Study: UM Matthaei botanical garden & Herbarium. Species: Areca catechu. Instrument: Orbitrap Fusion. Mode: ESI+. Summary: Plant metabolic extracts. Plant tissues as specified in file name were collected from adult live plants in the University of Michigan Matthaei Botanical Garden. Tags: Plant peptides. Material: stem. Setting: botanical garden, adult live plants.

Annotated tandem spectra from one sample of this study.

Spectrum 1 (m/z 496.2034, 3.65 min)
mz: 185.0807, i: 1000, ion: C9H13O4+; mz: 330.1890, i: 422; mz: 96.0811, i: 413; mz: 209.0807, i: 234, ion: C11H13O4+; mz: 329.1856, i: 193; mz: 227.0912, i: 168, ion: C11H15O5+; mz: 281.1018, i: 160; mz: 133.0494, i: 107, ion: C5H9O4+; mz: 115.0392, i: 103, ion: C5H7O3+; mz: 97.0844, i: 102; mz: 70.0658, i: 98; mz: 197.0803, i: 67, ion: C10H13O4+; mz: 439.1962, i: 66; mz: 251.0914, i: 63, ion: C13H15O5+; mz: 263.0909, i: 58, ion: C14H15O5+; mz: 299.1129, i: 46, ion: C14H19O7+; mz: 97.0290, i: 44, ion: C5H5O2+; mz: 153.0549, i: 42, ion: C8H9O3+
Result: Composition C20H34NO13+; not identified further. (p = 1.00)

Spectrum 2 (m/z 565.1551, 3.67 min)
mz: 409.0916, i: 1000; mz: 427.1021, i: 777, ion: C22H19O9+; mz: 379.0808, i: 695; mz: 391.0807, i: 655; mz: 511.1221, i: 537, ion: C26H23O11+ loss of 3 H2O; mz: 325.0706, i: 417, ion: C18H13O6+; mz: 481.1135, i: 338, ion: C25H21O10+ loss of CH8O4; mz: 433.0903, i: 241, ion: C24H17O8+; mz: 529.1328, i: 197, ion: C26H25O12+ loss of 2 H2O; mz: 349.0711, i: 194; mz: 337.0715, i: 194, ion: C19H13O6+; mz: 493.1131, i: 168, ion: C26H21O10+ loss of H8O4; mz: 307.0606, i: 161, ion: C18H11O5+; mz: 295.0594, i: 149, ion: C17H11O5+; mz: 475.1064, i: 148; mz: 355.0821, i: 147, ion: C19H15O7+; mz: 457.1110, i: 147; mz: 361.0730, i: 120
Result: Level 2: Isoschaftoside | C26H28O14 | [M+H]+ | O=c1cc(-c2ccc(O)cc2)oc2c(C3OC(CO)C(O)C(O)C3O)c(O)c(C3OCC(O)C(O)C3O)c(O)c12 Alternative with the same formula: Schaftoside (O=c1cc(-c2ccc(O)cc2)oc2c(C3OCC(O)C(O)C3O)c(O)c(C3OC(CO)C(O)C(O)C3O)c(O)c12).

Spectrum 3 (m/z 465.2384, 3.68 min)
mz: 465.2383, i: 1000, ion: C27H33N2O5+ precursor; mz: 96.0811, i: 947, ion: C6H10N+; mz: 329.1856, i: 626, ion: C19H25N2O3+; mz: 70.0658, i: 220, ion: C4H8N+; mz: 408.1796, i: 128, ion: C24H26NO5+ loss of C3H7N; mz: 272.1274, i: 90, ion: C16H18NO3+; mz: 305.0912, i: 39, ion: C18H13N2O3+; mz: 419.1220, i: 38; mz: 291.0373, i: 19
Result: Composition C27H33N2O5+; not identified further. (p = 0.91)

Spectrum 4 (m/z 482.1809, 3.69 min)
mz: 482.1794, i: 1000, ion: C26H28NO8+ precursor; mz: 312.1222, i: 872, ion: C18H18NO4+; mz: 330.1330, i: 754, ion: C18H20NO5+; mz: 464.1696, i: 449, ion: C26H26NO7+ loss of H2O; mz: 192.1016, i: 405, ion: C11H14NO2+; mz: 96.0811, i: 260, ion: C6H10N+; mz: 299.0922, i: 131, ion: C17H15O5+; mz: 336.7954, i: 80; mz: 451.1418, i: 67; mz: 312.1557, i: 66; mz: 330.1685, i: 64; mz: 70.0656, i: 61, ion: C4H8N+; mz: 165.0546, i: 59, ion: C9H9O3+; mz: 342.1337, i: 55, ion: C19H20NO5+; mz: 461.7349, i: 48; mz: 123.0441, i: 44, ion: C7H7O2+; mz: 200.2476, i: 42; mz: 226.9776, i: 40
Result: Composition C26H28NO8+; not identified further. Likely class: Flavonoids. (p = 0.96)

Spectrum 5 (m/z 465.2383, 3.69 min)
mz: 96.0811, i: 1000, ion: C6H10N+; mz: 465.2381, i: 998, ion: C27H33N2O5+ precursor; mz: 329.1855, i: 687, ion: C19H25N2O3+; mz: 70.0658, i: 287, ion: C4H8N+; mz: 408.1800, i: 153, ion: C24H26NO5+ loss of C3H7N; mz: 272.1277, i: 111, ion: C16H18NO3+; mz: 298.1433, i: 23
Result: Composition C27H33N2O5+; not identified further. (p = 0.91)

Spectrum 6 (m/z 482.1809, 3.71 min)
mz: 312.1226, i: 1000, ion: C18H18NO4+; mz: 482.1794, i: 979, ion: C26H28NO8+ precursor; mz: 330.1332, i: 832, ion: C18H20NO5+; mz: 464.1691, i: 514, ion: C26H26NO7+ loss of H2O; mz: 192.1015, i: 481, ion: C11H14NO2+; mz: 96.0811, i: 289, ion: C6H10N+; mz: 299.0911, i: 135, ion: C17H15O5+; mz: 70.0658, i: 78, ion: C4H8N+; mz: 174.0911, i: 67, ion: C11H12NO+; mz: 165.0549, i: 66, ion: C9H9O3+; mz: 123.0442, i: 59, ion: C7H7O2+; mz: 451.1411, i: 56; mz: 194.9883, i: 42; mz: 57.0392, i: 31
Result: Composition C26H28NO8+; not identified further. Likely class: Flavonoids. (p = 0.96)

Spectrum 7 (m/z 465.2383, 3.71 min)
mz: 465.2379, i: 1000, ion: C27H33N2O5+ precursor; mz: 96.0811, i: 894, ion: C6H10N+; mz: 329.1853, i: 667, ion: C19H25N2O3+; mz: 70.0658, i: 203, ion: C4H8N+; mz: 408.1790, i: 165, ion: C24H26NO5+ loss of C3H7N; mz: 272.1278, i: 70, ion: C16H18NO3+; mz: 298.1434, i: 42, ion: C18H20NO3+; mz: 347.2378, i: 25; mz: 347.9482, i: 21
Result: Composition C27H33N2O5+; not identified further. (p = 0.91)

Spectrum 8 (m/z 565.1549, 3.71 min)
mz: 409.0911, i: 1000; mz: 427.1017, i: 724, ion: C22H19O9+; mz: 379.0806, i: 512; mz: 391.0801, i: 490; mz: 511.1236, i: 455, ion: C26H23O11+ loss of 3 H2O; mz: 325.0704, i: 281, ion: C18H13O6+; mz: 481.1129, i: 229, ion: C25H21O10+ loss of CH8O4; mz: 349.0702, i: 213; mz: 493.1131, i: 210, ion: C26H21O10+ loss of H8O4; mz: 337.0699, i: 208, ion: C19H13O6+; mz: 529.1313, i: 183; mz: 499.1238, i: 133, ion: C25H23O11+ loss of CH6O3; mz: 355.0807, i: 129, ion: C19H15O7+; mz: 433.0917, i: 127, ion: C24H17O8+; mz: 457.1053, i: 121; mz: 475.1002, i: 121; mz: 295.0605, i: 119, ion: C17H11O5+; mz: 307.0597, i: 118, ion: C18H11O5+
Result: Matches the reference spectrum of Isoschaftoside. Formula C26H28O14, ion [M+H]+, structure O=c1cc(-c2ccc(O)cc2)oc2c(C3OC(CO)C(O)C(O)C3O)c(O)c(C3OCC(O)C(O)C3O)c(O)c12. Alternative with the same formula: Schaftoside (O=c1cc(-c2ccc(O)cc2)oc2c(C3OCC(O)C(O)C3O)c(O)c(C3OC(CO)C(O)C(O)C3O)c(O)c12). Compound class: Phenylpropanoids and polyketides / Flavonoids.

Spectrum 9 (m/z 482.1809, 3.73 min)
mz: 312.1226, i: 1000, ion: C18H18NO4+; mz: 482.1802, i: 960, ion: C26H28NO8+ precursor; mz: 330.1339, i: 813, ion: C18H20NO5+; mz: 192.1018, i: 454, ion: C11H14NO2+; mz: 464.1703, i: 454, ion: C26H26NO7+ loss of H2O; mz: 96.0812, i: 272, ion: C6H10N+; mz: 299.0908, i: 114, ion: C17H15O5+; mz: 336.7883, i: 95; mz: 70.0657, i: 69, ion: C4H8N+; mz: 165.0550, i: 60, ion: C9H9O3+; mz: 285.0764, i: 59, ion: C16H13O5+; mz: 342.1348, i: 46, ion: C19H20NO5+; mz: 279.7124, i: 46; mz: 148.0945, i: 42; mz: 126.0756, i: 41
Result: Composition C26H28NO8+; not identified further. Likely class: Flavonoids. (p = 0.96)

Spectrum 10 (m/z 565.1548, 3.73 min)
mz: 409.0913, i: 1000; mz: 427.1021, i: 854, ion: C22H19O9+; mz: 379.0803, i: 740; mz: 511.1230, i: 675, ion: C26H23O11+ loss of 3 H2O; mz: 391.0810, i: 669; mz: 325.0703, i: 395, ion: C18H13O6+; mz: 481.1116, i: 287, ion: C25H21O10+ loss of CH8O4; mz: 529.1345, i: 280, ion: C26H25O12+ loss of 2 H2O; mz: 337.0707, i: 220, ion: C19H13O6+; mz: 349.0703, i: 205; mz: 493.1127, i: 193, ion: C26H21O10+ loss of H8O4; mz: 433.0932, i: 183, ion: C24H17O8+; mz: 457.1104, i: 171; mz: 499.1229, i: 165, ion: C25H23O11+ loss of CH6O3; mz: 307.0575, i: 165; mz: 295.0591, i: 160, ion: C17H11O5+; mz: 397.0928, i: 155; mz: 361.0681, i: 150
Result: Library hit: Isoschaftoside; C26H28O14; [M+H]+; c1cc(O)ccc1-c1cc(=O)c2c(O)c(C3OCC(O)C(O)C3O)c(O)c(C3OC(CO)C(O)C(O)C3O)c2o1. Alternative with the same formula: Schaftoside (O=c1cc(-c2ccc(O)cc2)oc2c(C3OCC(O)C(O)C3O)c(O)c(C3OC(CO)C(O)C(O)C3O)c(O)c12). Compound class: Flavonoids.

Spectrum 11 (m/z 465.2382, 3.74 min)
mz: 465.2380, i: 1000, ion: C27H33N2O5+ precursor; mz: 96.0811, i: 851, ion: C6H10N+; mz: 329.1854, i: 699, ion: C19H25N2O3+; mz: 70.0657, i: 238, ion: C4H8N+; mz: 408.1806, i: 147, ion: C24H26NO5+ loss of C3H7N; mz: 272.1281, i: 104, ion: C16H18NO3+
Result: Composition C27H33N2O5+; not identified further. (p = 0.91)

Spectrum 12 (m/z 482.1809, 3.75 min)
mz: 482.1794, i: 1000, ion: C26H28NO8+ precursor; mz: 312.1227, i: 923, ion: C18H18NO4+; mz: 330.1335, i: 798, ion: C18H20NO5+; mz: 192.1015, i: 381, ion: C11H14NO2+; mz: 464.1719, i: 354, ion: C26H26NO7+ loss of H2O; mz: 96.0811, i: 212, ion: C6H10N+; mz: 299.0910, i: 154, ion: C17H15O5+; mz: 192.0857, i: 72; mz: 346.1837, i: 63; mz: 70.0657, i: 51, ion: C4H8N+; mz: 342.1335, i: 48, ion: C19H20NO5+; mz: 123.0444, i: 46, ion: C7H7O2+; mz: 97.0845, i: 45; mz: 353.7884, i: 44; mz: 77.9066, i: 39
Result: Composition C26H28NO8+; not identified further. Likely class: Flavonoids. (p = 0.96)

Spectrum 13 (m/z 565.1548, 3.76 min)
mz: 409.0911, i: 1000; mz: 427.1020, i: 828, ion: C22H19O9+; mz: 379.0809, i: 709; mz: 391.0808, i: 632; mz: 511.1235, i: 519, ion: C26H23O11+ loss of 3 H2O; mz: 325.0702, i: 338, ion: C18H13O6+; mz: 481.1133, i: 269, ion: C25H21O10+ loss of CH8O4; mz: 337.0703, i: 266, ion: C19H13O6+; mz: 349.0702, i: 256; mz: 529.1355, i: 228, ion: C26H25O12+ loss of 2 H2O; mz: 433.0907, i: 214, ion: C24H17O8+; mz: 493.1123, i: 206, ion: C26H21O10+ loss of H8O4; mz: 499.1227, i: 185, ion: C25H23O11+ loss of CH6O3; mz: 295.0606, i: 184, ion: C17H11O5+; mz: 457.1144, i: 159; mz: 307.0587, i: 156; mz: 463.1029, i: 148, ion: C25H19O9+; mz: 397.0903, i: 141, ion: C21H17O8+
Result: [M+H]+, C26H28O14, O=c1cc(-c2ccc(O)cc2)oc2c(C3OC(CO)C(O)C(O)C3O)c(O)c(C3OCC(O)C(O)C3O)c(O)c12, Isoschaftoside [level 2] The spectrum does not separate it from Schaftoside (O=c1cc(-c2ccc(O)cc2)oc2c(C3OCC(O)C(O)C3O)c(O)c(C3OC(CO)C(O)C(O)C3O)c(O)c12).

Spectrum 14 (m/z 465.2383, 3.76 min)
mz: 465.2382, i: 1000, ion: C27H33N2O5+ precursor; mz: 96.0811, i: 762, ion: C6H10N+; mz: 329.1855, i: 638, ion: C19H25N2O3+; mz: 70.0658, i: 243, ion: C4H8N+; mz: 408.1801, i: 145, ion: C24H26NO5+ loss of C3H7N; mz: 272.1279, i: 99, ion: C16H18NO3+; mz: 298.1438, i: 20
Result: Composition C27H33N2O5+; not identified further. (p = 0.91)

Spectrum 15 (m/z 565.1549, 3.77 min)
mz: 409.0912, i: 1000; mz: 427.1023, i: 914, ion: C22H19O9+; mz: 379.0808, i: 771; mz: 511.1234, i: 524, ion: C26H23O11+ loss of 3 H2O; mz: 391.0801, i: 511; mz: 325.0705, i: 327, ion: C18H13O6+; mz: 481.1140, i: 282, ion: C25H21O10+ loss of CH8O4; mz: 493.1129, i: 237, ion: C26H21O10+ loss of H8O4; mz: 529.1318, i: 236; mz: 397.0921, i: 207, ion: C21H17O8+; mz: 337.0698, i: 203, ion: C19H13O6+; mz: 349.0705, i: 190; mz: 499.1219, i: 174, ion: C25H23O11+ loss of CH6O3; mz: 433.0905, i: 173, ion: C24H17O8+; mz: 307.0595, i: 170, ion: C18H11O5+; mz: 355.0822, i: 158, ion: C19H15O7+; mz: 295.0595, i: 153, ion: C17H11O5+; mz: 445.0923, i: 130, ion: C25H17O8+
Result: Level 2: Isoschaftoside | C26H28O14 | [M+H]+ | O=c1cc(-c2ccc(O)cc2)oc2c(C3OC(CO)C(O)C(O)C3O)c(O)c(C3OCC(O)C(O)C3O)c(O)c12 The spectrum does not separate it from Schaftoside (O=c1cc(-c2ccc(O)cc2)oc2c(C3OCC(O)C(O)C3O)c(O)c(C3OC(CO)C(O)C(O)C3O)c(O)c12). Class: Phenylpropanoids and polyketides / Flavonoids.

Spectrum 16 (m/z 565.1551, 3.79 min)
mz: 409.0912, i: 1000; mz: 427.1023, i: 864, ion: C22H19O9+; mz: 379.0811, i: 715; mz: 391.0803, i: 552; mz: 511.1234, i: 543, ion: C26H23O11+ loss of 3 H2O; mz: 325.0707, i: 329, ion: C18H13O6+; mz: 481.1123, i: 288, ion: C25H21O10+ loss of CH8O4; mz: 529.1339, i: 261, ion: C26H25O12+ loss of 2 H2O; mz: 337.0705, i: 255, ion: C19H13O6+; mz: 349.0706, i: 242; mz: 493.1132, i: 203, ion: C26H21O10+ loss of H8O4; mz: 397.0916, i: 193, ion: C21H17O8+; mz: 433.0911, i: 193, ion: C24H17O8+; mz: 499.1228, i: 191, ion: C25H23O11+ loss of CH6O3; mz: 457.1128, i: 166; mz: 475.1013, i: 151, ion: C26H19O9+ loss of H10O5; mz: 355.0813, i: 137, ion: C19H15O7+; mz: 307.0608, i: 133, ion: C18H11O5+
Result: [M+H]+, C26H28O14, O=c1cc(-c2ccc(O)cc2)oc2c(C3OC(CO)C(O)C(O)C3O)c(O)c(C3OCC(O)C(O)C3O)c(O)c12, Isoschaftoside [level 2] Alternative with the same formula: Schaftoside (O=c1cc(-c2ccc(O)cc2)oc2c(C3OCC(O)C(O)C3O)c(O)c(C3OC(CO)C(O)C(O)C3O)c(O)c12).

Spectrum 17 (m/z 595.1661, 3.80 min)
mz: 457.1126, i: 1000, ion: C23H21O10+; mz: 379.0814, i: 960; mz: 325.0702, i: 856, ion: C18H13O6+; mz: 409.0916, i: 722; mz: 427.1025, i: 633, ion: C22H19O9+; mz: 439.1019, i: 549; mz: 421.0911, i: 547; mz: 337.0698, i: 533, ion: C19H13O6+; mz: 355.0811, i: 450, ion: C19H15O7+; mz: 481.1129, i: 403, ion: C25H21O10+; mz: 391.0815, i: 363; mz: 523.1235, i: 316, ion: C27H23O11+ loss of H8O4; mz: 403.0806, i: 310; mz: 349.0710, i: 306; mz: 541.1342, i: 300, ion: C27H25O12+ loss of 3 H2O; mz: 313.0710, i: 271, ion: C17H13O6+; mz: 307.0597, i: 271, ion: C18H11O5+; mz: 499.1237, i: 254, ion: C25H23O11+ loss of C2H8O4
Result: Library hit: Vicenin 2; C27H30O15; [M+H]+; O=c1cc(-c2ccc(O)cc2)oc2c(C3OC(CO)C(O)C(O)C3O)c(O)c(C3OC(CO)C(O)C(O)C3O)c(O)c12. No standard was run, so an isomer is possible.

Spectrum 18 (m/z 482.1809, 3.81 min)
mz: 482.1794, i: 1000, ion: C26H28NO8+ precursor; mz: 312.1226, i: 960, ion: C18H18NO4+; mz: 330.1328, i: 701, ion: C18H20NO5+; mz: 464.1698, i: 606, ion: C26H26NO7+ loss of H2O; mz: 192.1016, i: 426, ion: C11H14NO2+; mz: 96.0811, i: 179, ion: C6H10N+; mz: 299.0915, i: 140, ion: C17H15O5+; mz: 70.0659, i: 85, ion: C4H8N+; mz: 281.8412, i: 68; mz: 206.7972, i: 63; mz: 330.1892, i: 59; mz: 203.0726, i: 56; mz: 68.9394, i: 45
Result: Composition C26H28NO8+; not identified further. Likely class: Flavonoids. (p = 0.96)

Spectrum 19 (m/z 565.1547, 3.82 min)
mz: 409.0912, i: 1000; mz: 427.1019, i: 846, ion: C22H19O9+; mz: 379.0806, i: 671; mz: 511.1230, i: 588, ion: C26H23O11+ loss of 3 H2O; mz: 391.0809, i: 581; mz: 325.0700, i: 396, ion: C18H13O6+; mz: 481.1122, i: 318, ion: C25H21O10+ loss of CH8O4; mz: 349.0706, i: 265; mz: 529.1346, i: 264, ion: C26H25O12+ loss of 2 H2O; mz: 493.1111, i: 260, ion: C26H21O10+ loss of H8O4; mz: 337.0699, i: 226, ion: C19H13O6+; mz: 397.0908, i: 210, ion: C21H17O8+; mz: 499.1230, i: 203, ion: C25H23O11+ loss of CH6O3; mz: 433.0913, i: 198, ion: C24H17O8+; mz: 457.1067, i: 153; mz: 307.0590, i: 148, ion: C18H11O5+; mz: 355.0812, i: 140, ion: C19H15O7+; mz: 295.0596, i: 134, ion: C17H11O5+
Result: Putatively Isoschaftoside (C26H28O14, [M+H]+): C1(O)C(O)COC(c2c(O)c(C3OC(CO)C(O)C(O)C3O)c3oc(-c4ccc(O)cc4)cc(=O)c3c2O)C1O The spectrum does not separate it from Schaftoside (O=c1cc(-c2ccc(O)cc2)oc2c(C3OCC(O)C(O)C3O)c(O)c(C3OC(CO)C(O)C(O)C3O)c(O)c12). Belongs to Phenylpropanoids and polyketides > Flavonoids.

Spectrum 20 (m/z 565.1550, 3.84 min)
mz: 409.0915, i: 1000; mz: 427.1019, i: 952, ion: C22H19O9+; mz: 379.0808, i: 726; mz: 511.1233, i: 660, ion: C26H23O11+ loss of 3 H2O; mz: 391.0808, i: 538; mz: 325.0702, i: 386, ion: C18H13O6+; mz: 481.1122, i: 332, ion: C25H21O10+ loss of CH8O4; mz: 397.0909, i: 328, ion: C21H17O8+; mz: 529.1332, i: 285, ion: C26H25O12+ loss of 2 H2O; mz: 433.0913, i: 244, ion: C24H17O8+; mz: 337.0700, i: 232, ion: C19H13O6+; mz: 349.0705, i: 225; mz: 499.1245, i: 221, ion: C25H23O11+ loss of CH6O3; mz: 493.1122, i: 218, ion: C26H21O10+ loss of H8O4; mz: 457.1108, i: 205; mz: 445.0955, i: 169; mz: 475.1010, i: 158, ion: C26H19O9+ loss of H10O5; mz: 295.0599, i: 144, ion: C17H11O5+
Result: [M+H]+ of Isoschaftoside (C26H28O14); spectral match. O=c1cc(-c2ccc(O)cc2)oc2c(C3OC(CO)C(O)C(O)C3O)c(O)c(C3OCC(O)C(O)C3O)c(O)c12 Alternative with the same formula: Schaftoside (O=c1cc(-c2ccc(O)cc2)oc2c(C3OCC(O)C(O)C3O)c(O)c(C3OC(CO)C(O)C(O)C3O)c(O)c12).

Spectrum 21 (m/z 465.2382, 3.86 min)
mz: 465.2381, i: 1000, ion: C27H33N2O5+ precursor; mz: 96.0811, i: 765, ion: C6H10N+; mz: 329.1855, i: 745, ion: C19H25N2O3+; mz: 70.0658, i: 258, ion: C4H8N+; mz: 408.1798, i: 144, ion: C24H26NO5+ loss of C3H7N; mz: 272.1273, i: 117, ion: C16H18NO3+
Result: Composition C27H33N2O5+; not identified further. (p = 0.91)

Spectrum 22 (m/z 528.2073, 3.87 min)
mz: 137.0596, i: 1000, ion: C8H9O2+; mz: 313.1067, i: 939; mz: 181.0493, i: 866, ion: C9H9O4+; mz: 331.1170, i: 604, ion: C18H19O6+; mz: 163.0752, i: 408, ion: C10H11O2+; mz: 207.0650, i: 222, ion: C11H11O4+
Result: Likely formula C24H30O12 ([M+NH4]+, ion C24H34NO12+). (p = 0.99)

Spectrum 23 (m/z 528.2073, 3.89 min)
mz: 137.0596, i: 1000, ion: C8H9O2+; mz: 313.1068, i: 939; mz: 181.0493, i: 852, ion: C9H9O4+; mz: 331.1169, i: 620, ion: C18H19O6+; mz: 163.0751, i: 344, ion: C10H11O2+; mz: 207.0649, i: 255, ion: C11H11O4+; mz: 96.0811, i: 27; mz: 85.0287, i: 25; mz: 131.0490, i: 20
Result: Likely formula C24H30O12 ([M+NH4]+, ion C24H34NO12+). (p = 0.99)

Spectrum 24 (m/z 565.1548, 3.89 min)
mz: 409.0912, i: 1000; mz: 427.1018, i: 965, ion: C22H19O9+; mz: 379.0807, i: 964; mz: 511.1229, i: 630, ion: C26H23O11+ loss of 3 H2O; mz: 397.0906, i: 573, ion: C21H17O8+; mz: 391.0810, i: 549; mz: 325.0704, i: 541, ion: C18H13O6+; mz: 481.1118, i: 406, ion: C25H21O10+ loss of CH8O4; mz: 529.1331, i: 390, ion: C26H25O12+ loss of 2 H2O; mz: 337.0695, i: 339, ion: C19H13O6+; mz: 493.1109, i: 325; mz: 349.0691, i: 306; mz: 469.1123, i: 301, ion: C24H21O10+ loss of C2H8O4; mz: 457.1106, i: 297; mz: 451.1014, i: 285, ion: C24H19O9+; mz: 433.0916, i: 271, ion: C24H17O8+; mz: 499.1212, i: 245; mz: 421.0911, i: 235, ion: C23H17O8+
Result: [M+H]+, C26H28O14, O=c1cc(-c2ccc(O)cc2)oc2c(C3OC(CO)C(O)C(O)C3O)c(O)c(C3OCC(O)C(O)C3O)c(O)c12, Isoschaftoside [level 2] Ambiguous: Schaftoside (O=c1cc(-c2ccc(O)cc2)oc2c(C3OCC(O)C(O)C3O)c(O)c(C3OC(CO)C(O)C(O)C3O)c(O)c12) fits too.

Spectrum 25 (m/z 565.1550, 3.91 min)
mz: 409.0912, i: 1000; mz: 427.1022, i: 972, ion: C22H19O9+; mz: 379.0809, i: 929; mz: 511.1230, i: 572, ion: C26H23O11+ loss of 3 H2O; mz: 391.0807, i: 527; mz: 481.1118, i: 440, ion: C25H21O10+ loss of CH8O4; mz: 397.0919, i: 438, ion: C21H17O8+; mz: 325.0702, i: 423, ion: C18H13O6+; mz: 529.1334, i: 354, ion: C26H25O12+ loss of 2 H2O; mz: 337.0701, i: 305, ion: C19H13O6+; mz: 493.1121, i: 301, ion: C26H21O10+ loss of H8O4; mz: 433.0912, i: 298, ion: C24H17O8+; mz: 349.0711, i: 291; mz: 457.1104, i: 281; mz: 451.1019, i: 246, ion: C24H19O9+; mz: 469.1125, i: 242, ion: C24H21O10+ loss of C2H8O4; mz: 421.0924, i: 238, ion: C23H17O8+; mz: 499.1230, i: 229, ion: C25H23O11+ loss of CH6O3
Result: Isoschaftoside, C26H28O14, [M+H]+, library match (level 2). SMILES O=c1cc(-c2ccc(O)cc2)oc2c(C3OC(CO)C(O)C(O)C3O)c(O)c(C3OCC(O)C(O)C3O)c(O)c12 The spectrum does not separate it from Schaftoside (O=c1cc(-c2ccc(O)cc2)oc2c(C3OCC(O)C(O)C3O)c(O)c(C3OC(CO)C(O)C(O)C3O)c(O)c12).

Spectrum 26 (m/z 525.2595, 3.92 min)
mz: 96.0811, i: 1000, ion: C6H10N+; mz: 345.1801, i: 959, ion: C19H25N2O4+; mz: 525.2609, i: 826, ion: C29H37N2O7+ precursor; mz: 70.0658, i: 243, ion: C4H8N+; mz: 508.2580, i: 94; mz: 507.2468, i: 51; mz: 452.2085, i: 33; mz: 327.1701, i: 32; mz: 389.7676, i: 28; mz: 163.9662, i: 24; mz: 109.1482, i: 24; mz: 61.0018, i: 20
Result: Best ion formula, uncertain: C29H37N2O7+. (p = 0.74)

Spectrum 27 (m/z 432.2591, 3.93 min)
mz: 207.1378, i: 1000, ion: C13H19O2+; mz: 149.0960, i: 151, ion: C10H13O+; mz: 95.0859, i: 127, ion: C7H11+; mz: 123.0805, i: 126, ion: C8H11O+; mz: 189.1272, i: 115, ion: C13H17O+; mz: 163.1116, i: 112, ion: C11H15O+; mz: 161.1325, i: 95, ion: C12H17+; mz: 113.0597, i: 93, ion: C6H9O2+; mz: 135.1168, i: 89, ion: C10H15+; mz: 225.1478, i: 64, ion: C13H21O3+; mz: 165.1271, i: 56, ion: C11H17O+; mz: 179.1430, i: 44, ion: C12H19O+; mz: 85.0652, i: 36; mz: 151.1479, i: 34; mz: 147.1167, i: 33; mz: 119.0858, i: 29
Result: Likely formula C21H34O8 ([M+NH4]+, ion C21H38NO8+). (p = 0.95)

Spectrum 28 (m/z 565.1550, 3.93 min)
mz: 409.0911, i: 1000; mz: 427.1021, i: 767, ion: C22H19O9+; mz: 379.0805, i: 691; mz: 391.0804, i: 605; mz: 511.1236, i: 565, ion: C26H23O11+ loss of 3 H2O; mz: 325.0699, i: 403, ion: C18H13O6+; mz: 481.1123, i: 296, ion: C25H21O10+ loss of CH8O4; mz: 349.0702, i: 275; mz: 337.0702, i: 270, ion: C19H13O6+; mz: 493.1133, i: 253, ion: C26H21O10+ loss of H8O4; mz: 529.1341, i: 245, ion: C26H25O12+ loss of 2 H2O; mz: 433.0910, i: 207, ion: C24H17O8+; mz: 397.0912, i: 191, ion: C21H17O8+; mz: 355.0803, i: 163, ion: C19H15O7+; mz: 307.0592, i: 157, ion: C18H11O5+; mz: 295.0589, i: 156; mz: 499.1240, i: 140, ion: C25H23O11+ loss of CH6O3; mz: 463.1018, i: 138, ion: C25H19O9+
Result: Level 2: Isoschaftoside | C26H28O14 | [M+H]+ | O=c1cc(-c2ccc(O)cc2)oc2c(C3OC(CO)C(O)C(O)C3O)c(O)c(C3OCC(O)C(O)C3O)c(O)c12 The spectrum does not separate it from Schaftoside (O=c1cc(-c2ccc(O)cc2)oc2c(C3OCC(O)C(O)C3O)c(O)c(C3OC(CO)C(O)C(O)C3O)c(O)c12). (Phenylpropanoids and polyketides / Flavonoids)

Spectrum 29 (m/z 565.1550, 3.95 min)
mz: 409.0911, i: 1000; mz: 427.1020, i: 765, ion: C22H19O9+; mz: 379.0807, i: 605; mz: 391.0807, i: 568; mz: 511.1230, i: 469, ion: C26H23O11+ loss of 3 H2O; mz: 325.0701, i: 330, ion: C18H13O6+; mz: 481.1120, i: 242, ion: C25H21O10+ loss of CH8O4; mz: 337.0702, i: 239, ion: C19H13O6+; mz: 349.0703, i: 227; mz: 529.1333, i: 220, ion: C26H25O12+ loss of 2 H2O; mz: 433.0916, i: 175, ion: C24H17O8+; mz: 493.1123, i: 166, ion: C26H21O10+ loss of H8O4; mz: 295.0598, i: 152, ion: C17H11O5+; mz: 499.1237, i: 146, ion: C25H23O11+ loss of CH6O3; mz: 355.0812, i: 137, ion: C19H15O7+; mz: 457.1097, i: 121; mz: 361.0701, i: 120; mz: 475.1045, i: 112, ion: C26H19O9+ loss of H10O5
Result: [M+H]+, C26H28O14, c1(C2OCC(O)C(O)C2O)c(O)c(C2OC(CO)C(O)C(O)C2O)c2oc(-c3ccc(O)cc3)cc(=O)c2c1O, Isoschaftoside [level 2] The spectrum does not separate it from Schaftoside (O=c1cc(-c2ccc(O)cc2)oc2c(C3OCC(O)C(O)C3O)c(O)c(C3OC(CO)C(O)C(O)C3O)c(O)c12). (Flavonoids)
